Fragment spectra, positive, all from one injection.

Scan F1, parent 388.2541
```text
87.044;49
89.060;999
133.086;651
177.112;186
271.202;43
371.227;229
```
Best structure, with high confidence: Octaethylene glycol, OCCOCCOCCOCCOCCOCCOCCOCCO (C16H34O9, [M+NH4]+). Class: Organooxygen compounds. Eluted at 2.3 min.
Peaks: m/z 87.044 C4H7O2+; m/z 89.060 C4H9O2+ (piece *CCOCCO); m/z 133.086 C6H13O3+ (piece *CCOCCOCCO); m/z 177.112 C8H17O4+ (piece *CCOCCOCCOCCO); m/z 371.227 C16H35O9+ loss of NH3
Chance of each structure for C16H34O9 [M+NH4]+: Octaethylene glycol, OCCOCCOCCOCCOCCOCCOCCOCCO: 0.90; not listed: 0.10

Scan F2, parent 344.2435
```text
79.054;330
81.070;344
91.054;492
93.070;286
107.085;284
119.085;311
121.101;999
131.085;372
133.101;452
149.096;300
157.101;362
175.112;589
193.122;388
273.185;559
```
C18H34NO5+; most likely C18H30O5 as [M+NH4]+. No structure assigned. Eluted at 3.4 min.
Peaks: m/z 79.054 C6H7+; m/z 81.070 C6H9+; m/z 91.054 C7H7+; m/z 93.070 C7H9+; m/z 107.085 C8H11+; m/z 119.085 C9H11+; m/z 121.101 C9H13+; m/z 131.085 C10H11+; m/z 133.101 C10H13+; m/z 149.096 C10H13O+; m/z 157.101 C12H13+; m/z 175.112 C12H15O+; m/z 273.185 C18H25O2+ loss of H9NO3

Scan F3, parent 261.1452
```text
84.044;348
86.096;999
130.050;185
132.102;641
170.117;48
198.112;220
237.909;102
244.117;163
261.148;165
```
Level 2: gamma-Glutamylleucine | C11H20N2O5 | [M+H]+ | CC(C)CC(NC(=O)CCC(N)C(=O)O)C(=O)O Regioisomers cannot be ruled out by MS2. Eluted at 1.0 min.
Peaks: m/z 84.044 C4H6NO+; m/z 86.096 C5H12N+; m/z 130.050 C5H8NO3+; m/z 132.102 C6H14NO2+; m/z 170.117 C9H16NO2+ loss of C2H5NO3; m/z 198.112 C10H16NO3+ loss of CH5NO2; m/z 244.117 C11H18NO5+ loss of NH3

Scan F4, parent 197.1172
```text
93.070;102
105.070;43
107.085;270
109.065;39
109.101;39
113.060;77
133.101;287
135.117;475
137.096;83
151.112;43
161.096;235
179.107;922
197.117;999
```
[M+H]+ of Loliolide (C11H16O3); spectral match. C1(=O)C=C2C(C)(C)CC(O)CC2(C)O1. Eluted at 2.7 min.
Peaks: m/z 93.070 C7H9+; m/z 105.070 C8H9+ loss of C3H8O3; m/z 107.085 C8H11+ loss of C3H6O3; m/z 109.065 C7H9O+ loss of C4H8O2; m/z 109.101 C8H13+ loss of C3H4O3; m/z 113.060 C6H9O2+ loss of C5H8O; m/z 133.101 C10H13+ loss of CH2O2 + H2O; m/z 135.117 C10H15+ loss of CH2O3; m/z 137.096 C9H13O+ loss of C2H4O2; m/z 151.112 C10H15O+ loss of CH2O2; m/z 161.096 C11H13O+ loss of 2 H2O; m/z 179.107 C11H15O2+ loss of H2O; m/z 197.117 C11H17O3+ precursor

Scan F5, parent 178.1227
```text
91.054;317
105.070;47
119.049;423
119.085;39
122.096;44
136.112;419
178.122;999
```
The ion is C11H16NO+. Eluted at 3.2 min.
Peaks: m/z 91.054 C7H7+ loss of C4H9NO; m/z 105.070 C8H9+ loss of C3H7NO; m/z 119.049 C8H7O+ loss of C3H9N; m/z 119.085 C9H11+ loss of C2H5NO; m/z 122.096 C8H12N+ loss of C3H4O; m/z 136.112 C9H14N+ loss of C2H2O; m/z 178.122 C11H16NO+ precursor
Chance of each structure for C11H15NO [M+H]+: CC(=O)NC(C)Cc1ccccc1: 0.13; not listed: 0.87

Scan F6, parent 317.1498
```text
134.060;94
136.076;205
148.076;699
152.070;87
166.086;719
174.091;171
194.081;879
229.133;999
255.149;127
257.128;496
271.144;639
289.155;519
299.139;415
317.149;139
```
The ion is C17H21N2O4+. Eluted at 3.1 min.
Peaks: m/z 134.060 C8H8NO+; m/z 136.076 C8H10NO+; m/z 148.076 C9H10NO+; m/z 152.070 C8H10NO2+; m/z 166.086 C9H12NO2+; m/z 174.091 C11H12NO+; m/z 194.081 C10H12NO3+; m/z 229.133 C14H17N2O+ loss of C3H4O3; m/z 255.149 C16H19N2O+ loss of CH2O3; m/z 257.128 C15H17N2O2+ loss of C2H4O2; m/z 271.144 C16H19N2O2+ loss of CH2O2; m/z 289.155 C16H21N2O3+ loss of CO; m/z 299.139 C17H19N2O3+ loss of H2O; m/z 317.149 C17H21N2O4+ precursor

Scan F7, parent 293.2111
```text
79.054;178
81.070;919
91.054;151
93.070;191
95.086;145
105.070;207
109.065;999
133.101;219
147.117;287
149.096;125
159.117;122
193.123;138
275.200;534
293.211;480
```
C18H29O3+; most likely C18H28O3 as [M+H]+. No structure assigned. Eluted at 3.1 min.
Peaks: m/z 79.054 C6H7+; m/z 81.070 C6H9+; m/z 91.054 C7H7+; m/z 93.070 C7H9+; m/z 95.086 C7H11+; m/z 105.070 C8H9+; m/z 109.065 C7H9O+; m/z 133.101 C10H13+; m/z 147.117 C11H15+; m/z 149.096 C10H13O+; m/z 159.117 C12H15+; m/z 193.123 C12H17O2+; m/z 275.200 C18H27O2+ loss of H2O; m/z 293.211 C18H29O3+ precursor
Chance of each structure for C18H28O3 [M+H]+: FA 18:4+1O, CCC=CCC1C(=O)C=CC1CCCCCCCC(=O)O: 0.13; not listed: 0.87

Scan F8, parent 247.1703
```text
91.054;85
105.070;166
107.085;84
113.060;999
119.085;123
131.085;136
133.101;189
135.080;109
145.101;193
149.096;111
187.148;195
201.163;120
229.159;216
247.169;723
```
The ion is C16H23O2+. Eluted at 3.1 min.
Peaks: m/z 91.054 C7H7+; m/z 105.070 C8H9+; m/z 107.085 C8H11+; m/z 113.060 C6H9O2+; m/z 119.085 C9H11+; m/z 131.085 C10H11+; m/z 133.101 C10H13+; m/z 135.080 C9H11O+; m/z 145.101 C11H13+; m/z 149.096 C10H13O+ loss of C6H10O; m/z 187.148 C14H19+ loss of C2H4O2; m/z 201.163 C15H21+ loss of CH2O2; m/z 229.159 C16H21O+ loss of H2O; m/z 247.169 C16H23O2+ precursor

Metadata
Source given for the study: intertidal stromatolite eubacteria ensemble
Mass spectrometer: Q Exactive
Study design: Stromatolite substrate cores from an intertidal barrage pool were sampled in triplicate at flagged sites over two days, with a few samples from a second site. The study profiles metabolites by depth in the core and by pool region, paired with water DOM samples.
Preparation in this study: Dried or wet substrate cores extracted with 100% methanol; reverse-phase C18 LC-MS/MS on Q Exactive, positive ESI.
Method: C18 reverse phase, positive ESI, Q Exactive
Extract: methanol (100%)
Core depth: bottom
Material: stromatolite substrate core
Time: day 2
Setting: Lower of pool
Data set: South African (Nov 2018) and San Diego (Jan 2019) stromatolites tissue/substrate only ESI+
